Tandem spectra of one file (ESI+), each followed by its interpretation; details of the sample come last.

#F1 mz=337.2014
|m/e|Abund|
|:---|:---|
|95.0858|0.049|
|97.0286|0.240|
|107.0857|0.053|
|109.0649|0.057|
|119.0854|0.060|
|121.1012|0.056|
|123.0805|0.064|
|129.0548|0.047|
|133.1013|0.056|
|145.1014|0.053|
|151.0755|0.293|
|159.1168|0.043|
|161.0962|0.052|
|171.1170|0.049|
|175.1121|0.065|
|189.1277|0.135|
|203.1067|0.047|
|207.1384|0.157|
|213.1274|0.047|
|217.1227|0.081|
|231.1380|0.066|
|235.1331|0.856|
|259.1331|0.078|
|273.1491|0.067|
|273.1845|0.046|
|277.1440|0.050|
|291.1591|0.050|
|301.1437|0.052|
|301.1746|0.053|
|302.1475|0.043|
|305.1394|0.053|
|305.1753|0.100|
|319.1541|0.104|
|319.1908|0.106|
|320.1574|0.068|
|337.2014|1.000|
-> Ion formula C19H29O5+; adduct and structure open. Confidence 1.00. Elutes at 7.6 min.
Peak formulas, by exact mass: 337.2014 C19H29O5+ (precursor); 319.1908 C19H27O4+ loss of H2O; 305.1753 C18H25O4+ loss of CH4O; 291.1591 C17H23O4+ loss of C2H6O; 277.1440 C16H21O4+ loss of C3H8O; 273.1845 C18H25O2+ loss of CH2O2 + H2O; 273.1491 C17H21O3+ loss of C2H8O2; 259.1331 C16H19O3+ loss of C3H10O2; 235.1331 C14H19O3+; 231.1380 C15H19O2+; 217.1227 C14H17O2+; 207.1384 C13H19O2+; 203.1067 C13H15O2+; 189.1277 C13H17O+; 175.1121 C12H15O+; 171.1170 C13H15+; 161.0962 C11H13O+; 159.1168 C12H15+; 151.0755 C9H11O2+; 145.1014 C11H13+; 133.1013 C10H13+; 129.0548 C6H9O3+; 123.0805 C8H11O+; 121.1012 C9H13+; 119.0854 C9H11+; 109.0649 C7H9O+; 107.0857 C8H11+; 97.0286 C5H5O2+; 95.0858 C7H11+

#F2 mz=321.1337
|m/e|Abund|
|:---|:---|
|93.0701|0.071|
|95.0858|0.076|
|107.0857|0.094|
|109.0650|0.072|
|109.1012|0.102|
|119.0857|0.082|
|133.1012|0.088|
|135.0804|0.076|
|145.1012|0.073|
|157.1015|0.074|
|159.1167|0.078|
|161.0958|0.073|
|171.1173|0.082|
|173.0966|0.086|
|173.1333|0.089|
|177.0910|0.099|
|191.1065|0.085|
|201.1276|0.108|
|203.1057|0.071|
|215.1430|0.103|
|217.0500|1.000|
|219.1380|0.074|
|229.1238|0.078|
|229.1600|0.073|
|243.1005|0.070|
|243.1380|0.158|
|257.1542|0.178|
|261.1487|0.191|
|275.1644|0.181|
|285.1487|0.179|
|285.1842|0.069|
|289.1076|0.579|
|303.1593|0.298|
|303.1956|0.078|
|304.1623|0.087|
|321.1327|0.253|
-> C17H21O6+; most likely C17H20O6 as [M+H]+. No structure assigned. Confidence 0.94. Elutes at 7.6 min.
Peak formulas, by exact mass: 321.1327 C17H21O6+ (precursor); 289.1076 C16H17O5+ loss of CH4O; 243.1380 C16H19O2+ loss of CH2O4; 219.1380 C14H19O2+; 217.0500 C12H9O4+; 215.1430 C15H19O+; 201.1276 C14H17O+; 191.1065 C12H15O2+; 177.0910 C11H13O2+; 173.1333 C13H17+; 173.0966 C12H13O+; 171.1173 C13H15+; 161.0958 C11H13O+; 159.1167 C12H15+; 157.1015 C12H13+; 145.1012 C11H13+; 135.0804 C9H11O+; 133.1012 C10H13+; 119.0857 C9H11+; 109.1012 C8H13+; 109.0650 C7H9O+; 107.0857 C8H11+; 95.0858 C7H11+; 93.0701 C7H9+

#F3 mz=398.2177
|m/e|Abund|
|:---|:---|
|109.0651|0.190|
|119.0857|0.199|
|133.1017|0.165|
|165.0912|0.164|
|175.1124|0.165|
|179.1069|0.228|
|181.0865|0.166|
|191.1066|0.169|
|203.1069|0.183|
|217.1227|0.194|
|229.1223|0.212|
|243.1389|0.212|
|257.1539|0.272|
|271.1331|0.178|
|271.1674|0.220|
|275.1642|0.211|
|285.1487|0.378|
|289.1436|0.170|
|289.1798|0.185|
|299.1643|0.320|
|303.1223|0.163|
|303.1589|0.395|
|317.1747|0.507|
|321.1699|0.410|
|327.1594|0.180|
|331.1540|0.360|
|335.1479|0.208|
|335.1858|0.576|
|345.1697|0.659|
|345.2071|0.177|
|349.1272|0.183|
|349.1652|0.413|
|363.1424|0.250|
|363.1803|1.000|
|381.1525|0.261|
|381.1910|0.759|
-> C20H32NO7+; most likely C20H28O7 as [M+NH4]+. No structure assigned. Confidence 0.98. Elutes at 7.6 min.
Peak formulas, by exact mass: 381.1910 C20H29O7+ loss of NH3; 363.1803 C20H27O6+ loss of H2O + NH3; 349.1652 C19H25O6+ loss of CH7NO; 345.1697 C20H25O5+ loss of 2 H2O + NH3; 335.1858 C19H27O5+ loss of CH5NO2; 331.1540 C19H23O5+ loss of CH9NO2; 327.1594 C20H23O4+ loss of H9NO3; 321.1699 C18H25O5+ loss of C2H7NO2; 317.1747 C19H25O4+ loss of CH7NO3; 303.1589 C18H23O4+ loss of C2H9NO3; 303.1223 C17H19O5+ loss of C3H13NO2; 299.1643 C19H23O3+ loss of CH9NO4; 289.1798 C18H25O3+; 289.1436 C17H21O4+; 285.1487 C18H21O3+; 275.1642 C17H23O3+; 271.1331 C17H19O3+; 257.1539 C17H21O2+; 217.1227 C14H17O2+; 203.1069 C13H15O2+; 191.1066 C12H15O2+; 181.0865 C10H13O3+; 179.1069 C11H15O2+; 175.1124 C12H15O+; 165.0912 C10H13O2+; 133.1017 C10H13+; 119.0857 C9H11+; 109.0651 C7H9O+

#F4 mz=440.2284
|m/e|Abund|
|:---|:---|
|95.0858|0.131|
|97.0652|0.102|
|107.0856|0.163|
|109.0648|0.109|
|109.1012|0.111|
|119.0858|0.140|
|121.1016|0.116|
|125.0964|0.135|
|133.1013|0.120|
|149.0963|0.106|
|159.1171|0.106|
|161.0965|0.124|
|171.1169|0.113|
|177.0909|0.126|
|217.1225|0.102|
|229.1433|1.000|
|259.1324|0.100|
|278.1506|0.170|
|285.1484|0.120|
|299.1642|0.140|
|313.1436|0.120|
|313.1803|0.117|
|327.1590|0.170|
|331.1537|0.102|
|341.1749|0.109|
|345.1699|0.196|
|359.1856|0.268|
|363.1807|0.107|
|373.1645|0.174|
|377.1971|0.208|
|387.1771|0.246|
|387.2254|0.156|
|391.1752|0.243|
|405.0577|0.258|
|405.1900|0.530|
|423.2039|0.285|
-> C22H34NO8+; most likely C22H30O8 as [M+NH4]+. No structure assigned. Confidence 0.95. Elutes at 7.6 min.
Peak formulas, by exact mass: 391.1752 C21H27O7+ loss of CH7NO; 387.2254 C19H33NO7+•; 377.1971 C21H29O6+ loss of CH5NO2; 373.1645 C21H25O6+ loss of CH9NO2; 363.1807 C20H27O6+ loss of C2H7NO2; 359.1856 C21H27O5+ loss of CH7NO3; 345.1699 C20H25O5+ loss of C2H9NO3; 341.1749 C21H25O4+ loss of CH9NO4; 331.1537 C19H23O5+; 327.1590 C20H23O4+; 313.1803 C20H25O3+; 313.1436 C19H21O4+; 299.1642 C19H23O3+; 259.1324 C16H19O3+; 229.1433 C12H21O4+; 217.1225 C14H17O2+; 177.0909 C11H13O2+; 171.1169 C13H15+; 161.0965 C11H13O+; 159.1171 C12H15+; 149.0963 C10H13O+; 133.1013 C10H13+; 125.0964 C8H13O+; 121.1016 C9H13+; 119.0858 C9H11+; 109.1012 C8H13+; 109.0648 C7H9O+; 107.0856 C8H11+; 97.0652 C6H9O+; 95.0858 C7H11+

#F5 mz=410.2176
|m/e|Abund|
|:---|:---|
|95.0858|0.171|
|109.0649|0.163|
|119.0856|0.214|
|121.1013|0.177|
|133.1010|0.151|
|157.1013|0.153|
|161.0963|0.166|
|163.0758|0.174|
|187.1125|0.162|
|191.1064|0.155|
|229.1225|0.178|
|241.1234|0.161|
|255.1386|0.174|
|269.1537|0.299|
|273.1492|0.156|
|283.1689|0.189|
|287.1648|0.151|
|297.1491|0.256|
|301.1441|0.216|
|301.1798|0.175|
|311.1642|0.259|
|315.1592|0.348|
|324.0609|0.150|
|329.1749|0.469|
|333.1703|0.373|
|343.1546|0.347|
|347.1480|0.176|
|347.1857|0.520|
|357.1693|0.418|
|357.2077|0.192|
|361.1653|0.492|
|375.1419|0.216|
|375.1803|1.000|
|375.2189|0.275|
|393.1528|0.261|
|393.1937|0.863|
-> C21H32NO7+; most likely C21H28O7 as [M+NH4]+. No structure assigned. Confidence 0.95. Elutes at 7.6 min.
Peak formulas, by exact mass: 375.1803 C21H27O6+ loss of H2O + NH3; 361.1653 C20H25O6+ loss of CH7NO; 357.1693 C21H25O5+ loss of 2 H2O + NH3; 347.1857 C20H27O5+ loss of CH5NO2; 343.1546 C20H23O5+ loss of CH9NO2; 333.1703 C19H25O5+ loss of C2H7NO2; 329.1749 C20H25O4+ loss of CH7NO3; 315.1592 C19H23O4+ loss of C2H9NO3; 311.1642 C20H23O3+ loss of CH9NO4; 301.1798 C19H25O3+; 301.1441 C18H21O4+; 297.1491 C19H21O3+; 287.1648 C18H23O3+; 283.1689 C19H23O2+; 273.1492 C17H21O3+; 269.1537 C18H21O2+; 229.1225 C15H17O2+; 191.1064 C12H15O2+; 187.1125 C13H15O+; 163.0758 C10H11O2+; 161.0963 C11H13O+; 157.1013 C12H13+; 133.1010 C10H13+; 121.1013 C9H13+; 119.0856 C9H11+; 109.0649 C7H9O+; 95.0858 C7H11+

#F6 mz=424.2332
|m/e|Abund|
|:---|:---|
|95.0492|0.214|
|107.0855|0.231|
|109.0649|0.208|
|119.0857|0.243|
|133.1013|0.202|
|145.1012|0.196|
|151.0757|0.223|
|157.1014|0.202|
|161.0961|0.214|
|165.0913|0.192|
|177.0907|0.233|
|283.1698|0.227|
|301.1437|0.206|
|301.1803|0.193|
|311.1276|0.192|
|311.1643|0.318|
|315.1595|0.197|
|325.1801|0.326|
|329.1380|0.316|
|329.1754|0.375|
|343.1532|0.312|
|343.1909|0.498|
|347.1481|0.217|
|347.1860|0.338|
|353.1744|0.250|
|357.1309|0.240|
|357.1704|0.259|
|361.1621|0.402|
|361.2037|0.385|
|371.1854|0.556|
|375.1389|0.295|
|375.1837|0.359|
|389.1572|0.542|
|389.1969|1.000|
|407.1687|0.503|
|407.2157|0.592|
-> C22H34NO7+; most likely C22H30O7 as [M+NH4]+. No structure assigned. Confidence 0.95. Elutes at 7.6 min.
Peak formulas, by exact mass: 389.1969 C22H29O6+ loss of H2O + NH3; 371.1854 C22H27O5+ loss of 2 H2O + NH3; 357.1704 C21H25O5+ loss of CH9NO2; 353.1744 C22H25O4+ loss of H9NO3; 347.1860 C20H27O5+ loss of C2H7NO2; 343.1909 C21H27O4+ loss of CH7NO3; 329.1754 C20H25O4+ loss of C2H9NO3; 329.1380 C19H21O5+ loss of C3H13NO2; 325.1801 C21H25O3+ loss of CH9NO4; 315.1595 C19H23O4+; 311.1643 C20H23O3+; 311.1276 C19H19O4+; 301.1803 C19H25O3+; 283.1698 C19H23O2+; 177.0907 C11H13O2+; 165.0913 C10H13O2+; 161.0961 C11H13O+; 157.1014 C12H13+; 151.0757 C9H11O2+; 145.1012 C11H13+; 133.1013 C10H13+; 119.0857 C9H11+; 109.0649 C7H9O+; 107.0855 C8H11+; 95.0492 C6H7O+

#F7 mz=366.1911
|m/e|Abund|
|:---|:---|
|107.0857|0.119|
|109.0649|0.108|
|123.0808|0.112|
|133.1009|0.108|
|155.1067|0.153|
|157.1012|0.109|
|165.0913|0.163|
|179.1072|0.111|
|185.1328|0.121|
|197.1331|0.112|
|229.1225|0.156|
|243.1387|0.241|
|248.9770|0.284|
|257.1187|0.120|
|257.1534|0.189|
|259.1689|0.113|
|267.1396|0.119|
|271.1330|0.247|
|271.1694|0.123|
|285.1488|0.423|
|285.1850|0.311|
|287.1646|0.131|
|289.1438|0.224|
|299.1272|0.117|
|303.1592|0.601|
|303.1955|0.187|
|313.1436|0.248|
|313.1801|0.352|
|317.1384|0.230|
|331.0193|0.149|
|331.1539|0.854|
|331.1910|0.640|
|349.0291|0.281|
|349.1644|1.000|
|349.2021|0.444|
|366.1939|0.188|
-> C19H28NO6+; most likely C19H24O6 as [M+NH4]+. No structure assigned. Confidence 0.95. Elutes at 7.6 min.
Peak formulas, by exact mass: 366.1939 C19H28NO6+ (precursor); 349.1644 C19H25O6+ loss of NH3; 331.1539 C19H23O5+ loss of H2O + NH3; 317.1384 C18H21O5+ loss of CH7NO; 313.1436 C19H21O4+ loss of 2 H2O + NH3; 303.1592 C18H23O4+ loss of CH5NO2; 289.1438 C17H21O4+ loss of C2H7NO2; 287.1646 C18H23O3+ loss of CH5NO3; 285.1488 C18H21O3+ loss of CH7NO3; 271.1694 C18H23O2+ loss of CH5NO4; 271.1330 C17H19O3+ loss of C2H9NO3; 259.1689 C17H23O2+; 257.1534 C17H21O2+; 243.1387 C16H19O2+; 229.1225 C15H17O2+; 197.1331 C15H17+; 185.1328 C14H17+; 179.1072 C11H15O2+; 165.0913 C10H13O2+; 157.1012 C12H13+; 155.1067 C9H15O2+; 133.1009 C10H13+; 123.0808 C8H11O+; 109.0649 C7H9O+; 107.0857 C8H11+

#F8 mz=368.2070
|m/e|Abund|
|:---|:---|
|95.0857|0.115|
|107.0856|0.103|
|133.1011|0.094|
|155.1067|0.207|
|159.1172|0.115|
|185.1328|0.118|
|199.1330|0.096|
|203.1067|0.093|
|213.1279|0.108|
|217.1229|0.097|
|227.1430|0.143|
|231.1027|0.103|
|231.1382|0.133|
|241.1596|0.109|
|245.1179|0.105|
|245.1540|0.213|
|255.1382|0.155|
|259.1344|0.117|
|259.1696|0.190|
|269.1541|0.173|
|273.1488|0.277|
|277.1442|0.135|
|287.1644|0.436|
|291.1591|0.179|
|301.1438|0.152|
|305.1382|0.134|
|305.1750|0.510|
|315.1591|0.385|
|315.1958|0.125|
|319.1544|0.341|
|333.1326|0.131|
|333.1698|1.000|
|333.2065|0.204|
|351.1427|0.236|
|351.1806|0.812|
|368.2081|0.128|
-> C19H30NO6+; most likely C19H26O6 as [M+NH4]+. No structure assigned. Confidence 0.96. Elutes at 7.6 min.
Peak formulas, by exact mass: 368.2081 C19H30NO6+ (precursor); 351.1806 C19H27O6+ loss of NH3; 333.1698 C19H25O5+ loss of H2O + NH3; 319.1544 C18H23O5+ loss of CH7NO; 315.1591 C19H23O4+ loss of 2 H2O + NH3; 305.1750 C18H25O4+ loss of CH5NO2; 305.1382 C17H21O5+ loss of C2H9NO; 301.1438 C18H21O4+ loss of CH9NO2; 291.1591 C17H23O4+ loss of C2H7NO2; 287.1644 C18H23O3+ loss of CH7NO3; 277.1442 C16H21O4+ loss of C3H9NO2; 273.1488 C17H21O3+ loss of C2H9NO3; 269.1541 C18H21O2+ loss of CH9NO4; 259.1696 C17H23O2+; 255.1382 C17H19O2+; 245.1540 C16H21O2+; 241.1596 C17H21O+; 231.1382 C15H19O2+; 227.1430 C16H19O+; 217.1229 C14H17O2+; 203.1067 C13H15O2+; 199.1330 C11H19O3+; 185.1328 C14H17+; 159.1172 C12H15+; 155.1067 C9H15O2+; 133.1011 C10H13+; 107.0856 C8H11+; 95.0857 C7H11+

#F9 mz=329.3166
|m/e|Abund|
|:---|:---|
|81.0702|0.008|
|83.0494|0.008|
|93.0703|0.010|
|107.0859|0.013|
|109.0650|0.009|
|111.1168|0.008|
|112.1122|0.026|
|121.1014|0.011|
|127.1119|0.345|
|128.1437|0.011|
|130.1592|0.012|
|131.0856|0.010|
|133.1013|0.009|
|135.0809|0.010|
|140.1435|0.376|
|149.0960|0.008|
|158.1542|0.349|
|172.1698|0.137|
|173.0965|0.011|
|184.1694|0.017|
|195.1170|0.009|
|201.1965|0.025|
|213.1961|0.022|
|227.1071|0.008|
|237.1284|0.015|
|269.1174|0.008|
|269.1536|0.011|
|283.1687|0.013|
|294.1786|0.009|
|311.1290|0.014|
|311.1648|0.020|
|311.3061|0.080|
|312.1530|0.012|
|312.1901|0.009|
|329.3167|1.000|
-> C19H41N2O2+; most likely C19H40N2O2 as [M+H]+. No structure assigned. Class: Carboxylic acids and derivatives. Confidence 0.77. Elutes at 7.6 min.
Peak formulas, by exact mass: 329.3167 C19H41N2O2+ (precursor); 311.3061 C19H39N2O+ loss of H2O; 213.1961 C12H25N2O+; 201.1965 C11H25N2O+; 184.1694 C11H22NO+; 172.1698 C10H22NO+; 158.1542 C9H20NO+; 140.1435 C9H18N+; 127.1119 C8H15O+; 112.1122 C7H14N+

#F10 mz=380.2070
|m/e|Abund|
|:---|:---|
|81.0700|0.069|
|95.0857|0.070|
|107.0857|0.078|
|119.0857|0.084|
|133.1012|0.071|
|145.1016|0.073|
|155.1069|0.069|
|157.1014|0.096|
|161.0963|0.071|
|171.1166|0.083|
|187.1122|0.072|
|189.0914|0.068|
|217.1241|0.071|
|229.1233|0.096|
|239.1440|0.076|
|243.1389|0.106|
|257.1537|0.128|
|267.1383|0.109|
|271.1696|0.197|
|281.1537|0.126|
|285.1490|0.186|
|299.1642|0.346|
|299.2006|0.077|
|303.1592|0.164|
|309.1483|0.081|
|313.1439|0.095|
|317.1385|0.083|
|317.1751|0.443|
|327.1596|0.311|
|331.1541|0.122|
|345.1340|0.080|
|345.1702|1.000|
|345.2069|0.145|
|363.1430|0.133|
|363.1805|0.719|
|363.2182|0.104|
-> C20H30NO6+; most likely C20H26O6 as [M+NH4]+. No structure assigned. Confidence 0.99. Elutes at 7.6 min.
Peak formulas, by exact mass: 363.1805 C20H27O6+ loss of NH3; 345.1702 C20H25O5+ loss of H2O + NH3; 331.1541 C19H23O5+ loss of CH7NO; 327.1596 C20H23O4+ loss of 2 H2O + NH3; 317.1751 C19H25O4+ loss of CH5NO2; 317.1385 C18H21O5+ loss of C2H9NO; 313.1439 C19H21O4+ loss of CH9NO2; 309.1483 C20H21O3+ loss of H9NO3; 303.1592 C18H23O4+ loss of C2H7NO2; 299.1642 C19H23O3+ loss of CH7NO3; 285.1490 C18H21O3+ loss of C2H9NO3; 281.1537 C19H21O2+ loss of CH9NO4; 271.1696 C18H23O2+; 267.1383 C18H19O2+; 257.1537 C17H21O2+; 243.1389 C16H19O2+; 239.1440 C17H19O+; 229.1233 C15H17O2+; 189.0914 C12H13O2+; 187.1122 C13H15O+; 171.1166 C13H15+; 161.0963 C11H13O+; 157.1014 C12H13+; 155.1069 C9H15O2+; 145.1016 C11H13+; 133.1012 C10H13+; 119.0857 C9H11+; 107.0857 C8H11+; 95.0857 C7H11+; 81.0700 C6H9+

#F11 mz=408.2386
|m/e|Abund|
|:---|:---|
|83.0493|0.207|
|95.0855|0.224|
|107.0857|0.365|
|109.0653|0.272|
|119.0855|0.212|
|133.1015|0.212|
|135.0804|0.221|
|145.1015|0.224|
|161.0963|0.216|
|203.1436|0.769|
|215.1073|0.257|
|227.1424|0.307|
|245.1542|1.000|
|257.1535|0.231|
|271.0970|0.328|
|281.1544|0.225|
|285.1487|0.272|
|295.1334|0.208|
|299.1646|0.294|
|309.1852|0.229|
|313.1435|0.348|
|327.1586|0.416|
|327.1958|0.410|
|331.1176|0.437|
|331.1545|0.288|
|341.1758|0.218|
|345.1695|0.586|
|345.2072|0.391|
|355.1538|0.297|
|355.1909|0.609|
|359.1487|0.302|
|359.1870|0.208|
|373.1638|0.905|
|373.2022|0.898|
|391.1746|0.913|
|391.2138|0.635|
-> C22H34NO6+; most likely C22H30O6 as [M+NH4]+. No structure assigned. Confidence 0.94. Elutes at 7.7 min.
Peak formulas, by exact mass: 373.2022 C22H29O5+ loss of H2O + NH3; 359.1870 C21H27O5+ loss of CH7NO; 355.1909 C22H27O4+ loss of 2 H2O + NH3; 345.2072 C21H29O4+ loss of CH5NO2; 345.1695 C20H25O5+ loss of C2H9NO; 341.1758 C21H25O4+ loss of CH9NO2; 331.1545 C19H23O5+ loss of C3H11NO; 327.1958 C21H27O3+ loss of CH7NO3; 327.1586 C20H23O4+ loss of C2H11NO2; 313.1435 C19H21O4+ loss of C3H13NO2; 309.1852 C21H25O2+ loss of CH9NO4; 299.1646 C19H23O3+; 295.1334 C19H19O3+; 281.1544 C19H21O2+; 257.1535 C17H21O2+; 245.1542 C16H21O2+; 215.1073 C14H15O2+; 203.1436 C14H19O+; 161.0963 C11H13O+; 145.1015 C11H13+; 135.0804 C9H11O+; 133.1015 C10H13+; 119.0855 C9H11+; 109.0653 C7H9O+; 107.0857 C8H11+; 95.0855 C7H11+; 83.0493 C5H7O+

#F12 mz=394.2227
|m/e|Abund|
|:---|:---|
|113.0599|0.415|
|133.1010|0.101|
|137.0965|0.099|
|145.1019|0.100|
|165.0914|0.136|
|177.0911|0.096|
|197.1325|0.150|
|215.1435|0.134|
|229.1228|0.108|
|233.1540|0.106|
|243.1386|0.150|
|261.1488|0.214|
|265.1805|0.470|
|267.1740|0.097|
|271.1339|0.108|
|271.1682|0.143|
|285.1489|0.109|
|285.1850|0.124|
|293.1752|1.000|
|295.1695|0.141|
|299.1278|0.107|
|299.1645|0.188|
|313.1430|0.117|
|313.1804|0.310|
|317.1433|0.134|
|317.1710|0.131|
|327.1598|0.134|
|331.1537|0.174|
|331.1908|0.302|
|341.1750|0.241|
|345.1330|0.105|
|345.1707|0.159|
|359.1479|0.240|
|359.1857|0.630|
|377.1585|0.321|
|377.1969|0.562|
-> C21H32NO6+; most likely C21H28O6 as [M+NH4]+. No structure assigned. Confidence 0.99. Elutes at 7.7 min.
Peak formulas, by exact mass: 377.1969 C21H29O6+ loss of NH3; 359.1857 C21H27O5+ loss of H2O + NH3; 345.1707 C20H25O5+ loss of CH7NO; 341.1750 C21H25O4+ loss of 2 H2O + NH3; 331.1908 C20H27O4+ loss of CH5NO2; 331.1537 C19H23O5+ loss of C2H9NO; 327.1598 C20H23O4+ loss of CH9NO2; 313.1804 C20H25O3+ loss of CH7NO3; 313.1430 C19H21O4+ loss of C2H11NO2; 299.1645 C19H23O3+ loss of C2H9NO3; 299.1278 C18H19O4+ loss of C3H13NO2; 295.1695 C20H23O2+ loss of CH9NO4; 293.1752 C17H25O4+; 285.1850 C19H25O2+; 285.1489 C18H21O3+; 267.1740 C19H23O+; 265.1805 C16H25O3+; 261.1488 C16H21O3+; 243.1386 C16H19O2+; 233.1540 C15H21O2+; 229.1228 C15H17O2+; 215.1435 C15H19O+; 197.1325 C15H17+; 177.0911 C11H13O2+; 165.0914 C10H13O2+; 145.1019 C11H13+; 137.0965 C9H13O+; 133.1010 C10H13+; 113.0599 C6H9O2+

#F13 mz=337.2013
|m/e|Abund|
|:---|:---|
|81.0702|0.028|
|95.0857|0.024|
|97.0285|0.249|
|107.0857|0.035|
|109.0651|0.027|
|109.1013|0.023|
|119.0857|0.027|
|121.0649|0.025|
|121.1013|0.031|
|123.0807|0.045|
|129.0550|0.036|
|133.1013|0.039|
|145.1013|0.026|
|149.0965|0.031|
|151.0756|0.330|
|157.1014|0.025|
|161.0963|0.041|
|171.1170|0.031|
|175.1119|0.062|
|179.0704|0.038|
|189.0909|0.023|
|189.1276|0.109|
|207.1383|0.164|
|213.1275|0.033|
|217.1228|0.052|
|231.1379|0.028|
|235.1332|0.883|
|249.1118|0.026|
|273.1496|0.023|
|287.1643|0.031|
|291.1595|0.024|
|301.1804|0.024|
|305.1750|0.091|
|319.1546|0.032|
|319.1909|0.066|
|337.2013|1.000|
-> C19H29O5+; most likely C19H28O5 as [M+H]+. No structure assigned. Confidence 0.83. Elutes at 7.7 min.
Peak formulas, by exact mass: 337.2013 C19H29O5+ (precursor); 319.1909 C19H27O4+ loss of H2O; 305.1750 C18H25O4+ loss of CH4O; 235.1332 C14H19O3+; 217.1228 C14H17O2+; 207.1383 C13H19O2+; 189.1276 C13H17O+; 179.0704 C10H11O3+; 175.1119 C12H15O+; 161.0963 C11H13O+; 151.0756 C9H11O2+; 133.1013 C10H13+; 129.0550 C6H9O3+; 123.0807 C8H11O+; 97.0285 C5H5O2+

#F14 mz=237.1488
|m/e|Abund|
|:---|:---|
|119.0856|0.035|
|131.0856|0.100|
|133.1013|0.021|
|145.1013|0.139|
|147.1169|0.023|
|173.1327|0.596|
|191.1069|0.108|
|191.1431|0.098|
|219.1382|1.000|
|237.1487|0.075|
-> C14H21O3+; most likely C14H20O3 as [M+H]+. No structure assigned. Confidence 0.97. Elutes at 7.7 min.
Peak formulas, by exact mass: 237.1487 C14H21O3+ (precursor); 219.1382 C14H19O2+ loss of H2O; 191.1431 C13H19O+ loss of CH2O2; 191.1069 C12H15O2+ loss of C2H6O; 173.1327 C13H17+ loss of CH2O2 + H2O; 145.1013 C11H13+ loss of C3H8O3; 131.0856 C10H11+

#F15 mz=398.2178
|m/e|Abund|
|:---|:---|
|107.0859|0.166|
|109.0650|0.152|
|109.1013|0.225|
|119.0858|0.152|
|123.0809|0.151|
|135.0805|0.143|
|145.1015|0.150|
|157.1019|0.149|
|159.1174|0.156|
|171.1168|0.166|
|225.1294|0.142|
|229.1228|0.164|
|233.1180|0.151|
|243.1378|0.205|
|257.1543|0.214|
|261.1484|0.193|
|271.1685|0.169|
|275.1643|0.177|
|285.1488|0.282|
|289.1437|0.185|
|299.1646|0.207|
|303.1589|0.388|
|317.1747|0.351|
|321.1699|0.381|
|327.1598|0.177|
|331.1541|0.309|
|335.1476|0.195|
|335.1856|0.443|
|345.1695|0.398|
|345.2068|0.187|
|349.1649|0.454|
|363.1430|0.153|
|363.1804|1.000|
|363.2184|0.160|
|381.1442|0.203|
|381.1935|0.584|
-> C20H32NO7+; most likely C20H28O7 as [M+NH4]+. No structure assigned. Confidence 0.96. Elutes at 7.7 min.
Peak formulas, by exact mass: 363.1804 C20H27O6+ loss of H2O + NH3; 349.1649 C19H25O6+ loss of CH7NO; 345.1695 C20H25O5+ loss of 2 H2O + NH3; 335.1856 C19H27O5+ loss of CH5NO2; 331.1541 C19H23O5+ loss of CH9NO2; 327.1598 C20H23O4+ loss of H9NO3; 321.1699 C18H25O5+ loss of C2H7NO2; 317.1747 C19H25O4+ loss of CH7NO3; 303.1589 C18H23O4+ loss of C2H9NO3; 299.1646 C19H23O3+ loss of CH9NO4; 289.1437 C17H21O4+; 285.1488 C18H21O3+; 275.1643 C17H23O3+; 261.1484 C16H21O3+; 257.1543 C17H21O2+; 233.1180 C14H17O3+; 171.1168 C13H15+; 159.1174 C12H15+; 157.1019 C12H13+; 145.1015 C11H13+; 135.0805 C9H11O+; 123.0809 C8H11O+; 119.0858 C9H11+; 109.1013 C8H13+; 109.0650 C7H9O+; 107.0859 C8H11+

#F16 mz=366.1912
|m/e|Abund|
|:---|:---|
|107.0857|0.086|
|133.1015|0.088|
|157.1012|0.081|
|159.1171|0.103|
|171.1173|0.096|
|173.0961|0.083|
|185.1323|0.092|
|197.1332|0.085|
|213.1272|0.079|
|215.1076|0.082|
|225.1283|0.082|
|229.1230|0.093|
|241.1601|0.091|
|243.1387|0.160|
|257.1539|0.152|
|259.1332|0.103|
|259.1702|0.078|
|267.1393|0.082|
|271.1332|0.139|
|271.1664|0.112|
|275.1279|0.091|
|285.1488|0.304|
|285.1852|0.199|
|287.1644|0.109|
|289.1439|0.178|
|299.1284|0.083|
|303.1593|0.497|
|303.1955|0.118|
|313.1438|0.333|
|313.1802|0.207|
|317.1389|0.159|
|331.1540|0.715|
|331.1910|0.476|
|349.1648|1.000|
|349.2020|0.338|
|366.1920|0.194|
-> C19H28NO6+; most likely C19H24O6 as [M+NH4]+. No structure assigned. Confidence 0.97. Elutes at 7.7 min.
Peak formulas, by exact mass: 366.1920 C19H28NO6+ (precursor); 349.1648 C19H25O6+ loss of NH3; 331.1540 C19H23O5+ loss of H2O + NH3; 317.1389 C18H21O5+ loss of CH7NO; 313.1438 C19H21O4+ loss of 2 H2O + NH3; 303.1593 C18H23O4+ loss of CH5NO2; 299.1284 C18H19O4+ loss of CH9NO2; 289.1439 C17H21O4+ loss of C2H7NO2; 287.1644 C18H23O3+ loss of CH5NO3; 285.1488 C18H21O3+ loss of CH7NO3; 275.1279 C16H19O4+ loss of C3H9NO2; 271.1332 C17H19O3+ loss of C2H9NO3; 267.1393 C18H19O2+ loss of CH9NO4; 259.1702 C17H23O2+; 259.1332 C16H19O3+; 257.1539 C17H21O2+; 243.1387 C16H19O2+; 241.1601 C17H21O+; 229.1230 C15H17O2+; 225.1283 C16H17O+; 215.1076 C14H15O2+; 213.1272 C15H17O+; 197.1332 C15H17+; 185.1323 C14H17+; 173.0961 C12H13O+; 171.1173 C13H15+; 159.1171 C12H15+; 157.1012 C12H13+; 133.1015 C10H13+; 107.0857 C8H11+

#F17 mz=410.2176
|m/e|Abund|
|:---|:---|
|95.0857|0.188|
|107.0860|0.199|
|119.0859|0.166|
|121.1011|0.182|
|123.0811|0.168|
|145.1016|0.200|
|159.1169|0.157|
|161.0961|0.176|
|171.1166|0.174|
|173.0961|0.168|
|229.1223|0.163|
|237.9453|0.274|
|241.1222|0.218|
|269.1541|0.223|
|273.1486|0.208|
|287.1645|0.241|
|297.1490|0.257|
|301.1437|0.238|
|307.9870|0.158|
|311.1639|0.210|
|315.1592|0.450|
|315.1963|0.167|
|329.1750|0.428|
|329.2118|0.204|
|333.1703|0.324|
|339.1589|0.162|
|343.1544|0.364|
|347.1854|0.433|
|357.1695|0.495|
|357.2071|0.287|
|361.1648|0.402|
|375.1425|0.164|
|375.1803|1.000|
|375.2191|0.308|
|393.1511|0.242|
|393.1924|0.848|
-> C21H32NO7+; most likely C21H28O7 as [M+NH4]+. No structure assigned. Confidence 0.94. Elutes at 7.7 min.
Peak formulas, by exact mass: 393.1924 C21H29O7+ loss of NH3; 375.1803 C21H27O6+ loss of H2O + NH3; 361.1648 C20H25O6+ loss of CH7NO; 357.1695 C21H25O5+ loss of 2 H2O + NH3; 347.1854 C20H27O5+ loss of CH5NO2; 343.1544 C20H23O5+ loss of CH9NO2; 339.1589 C21H23O4+ loss of H9NO3; 333.1703 C19H25O5+ loss of C2H7NO2; 329.1750 C20H25O4+ loss of CH7NO3; 315.1963 C20H27O3+ loss of CH5NO4; 315.1592 C19H23O4+ loss of C2H9NO3; 311.1639 C20H23O3+ loss of CH9NO4; 301.1437 C18H21O4+; 297.1490 C19H21O3+; 287.1645 C18H23O3+; 273.1486 C17H21O3+; 269.1541 C18H21O2+; 229.1223 C15H17O2+; 173.0961 C12H13O+; 171.1166 C13H15+; 161.0961 C11H13O+; 159.1169 C12H15+; 145.1016 C11H13+; 123.0811 C8H11O+; 121.1011 C9H13+; 119.0859 C9H11+; 107.0860 C8H11+; 95.0857 C7H11+

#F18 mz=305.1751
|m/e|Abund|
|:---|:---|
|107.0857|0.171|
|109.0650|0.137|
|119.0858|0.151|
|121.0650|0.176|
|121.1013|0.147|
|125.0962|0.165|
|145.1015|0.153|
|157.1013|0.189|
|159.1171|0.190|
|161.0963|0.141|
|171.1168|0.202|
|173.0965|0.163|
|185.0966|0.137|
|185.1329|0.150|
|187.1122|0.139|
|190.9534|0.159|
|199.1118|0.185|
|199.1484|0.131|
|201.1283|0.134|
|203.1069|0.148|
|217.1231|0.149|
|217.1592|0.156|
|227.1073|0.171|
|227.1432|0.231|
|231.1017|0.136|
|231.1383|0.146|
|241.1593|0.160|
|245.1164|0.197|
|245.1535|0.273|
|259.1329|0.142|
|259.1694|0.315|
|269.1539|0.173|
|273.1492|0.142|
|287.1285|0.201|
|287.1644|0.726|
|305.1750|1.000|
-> Ion formula C18H25O4+; adduct and structure open. Confidence 1.00. Elutes at 7.7 min.
Peak formulas, by exact mass: 305.1750 C18H25O4+ (precursor); 287.1644 C18H23O3+ loss of H2O; 273.1492 C17H21O3+ loss of CH4O; 269.1539 C18H21O2+ loss of 2 H2O; 259.1694 C17H23O2+ loss of CH2O2; 259.1329 C16H19O3+ loss of C2H6O; 245.1535 C16H21O2+ loss of C2H4O2; 241.1593 C17H21O+ loss of CH2O2 + H2O; 231.1383 C15H19O2+ loss of C3H6O2; 231.1017 C14H15O3+ loss of C4H10O; 227.1432 C16H19O+ loss of C2H6O3; 227.1073 C15H15O2+ loss of C3H10O2; 217.1592 C15H21O+ loss of C3H4O3; 217.1231 C14H17O2+ loss of C4H8O2; 203.1069 C13H15O2+; 201.1283 C14H17O+; 199.1484 C15H19+; 199.1118 C14H15O+; 187.1122 C13H15O+; 185.1329 C14H17+; 185.0966 C13H13O+; 173.0965 C12H13O+; 171.1168 C13H15+; 161.0963 C11H13O+; 159.1171 C12H15+; 157.1013 C12H13+; 145.1015 C11H13+; 125.0962 C8H13O+; 121.1013 C9H13+; 121.0650 C8H9O+; 119.0858 C9H11+; 109.0650 C7H9O+; 107.0857 C8H11+

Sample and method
Source given for the study: Ocean Environmental Samples
Acquired on: Q Exactive
Study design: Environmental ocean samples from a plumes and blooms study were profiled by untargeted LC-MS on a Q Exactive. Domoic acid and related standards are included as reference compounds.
Method: Q Exactive LC-MS
Data set: 220420 PlumesBlooms EnvMetabOrbi
Accession: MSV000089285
